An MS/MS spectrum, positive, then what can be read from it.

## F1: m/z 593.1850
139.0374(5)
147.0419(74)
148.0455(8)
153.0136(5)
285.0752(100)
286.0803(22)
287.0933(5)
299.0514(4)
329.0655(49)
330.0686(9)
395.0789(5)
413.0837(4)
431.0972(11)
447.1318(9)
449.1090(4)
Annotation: The ion is C28H33O14+. Confidence 0.97. Eluted at 274 s.
Fragment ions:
m/z 139.0374 C7H7O3+
m/z 147.0419 C9H7O2+
m/z 285.0752 C16H13O5+
m/z 287.0933 C9H19O10+
m/z 299.0514 C16H11O6+
m/z 329.0655 C17H13O7+
m/z 395.0789 C14H19O13+ (loss of C14H14O)
m/z 413.0837 C21H17O9+ (loss of C7H16O5)
m/z 431.0972 C21H19O10+ (loss of C7H14O4)
m/z 449.1090 C21H21O11+ (loss of C7H12O3)

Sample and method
Source given for the study: food metagenome
Instrument: maXis
Food category: food_source_plant
Material: Tea_leaf_green
Setting: solid material, frozen
Method: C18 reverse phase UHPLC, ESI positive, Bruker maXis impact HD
Extract: ethanol-water (19:1)
Dataset: GFOP - Food - Beverage - Data set 1
MassIVE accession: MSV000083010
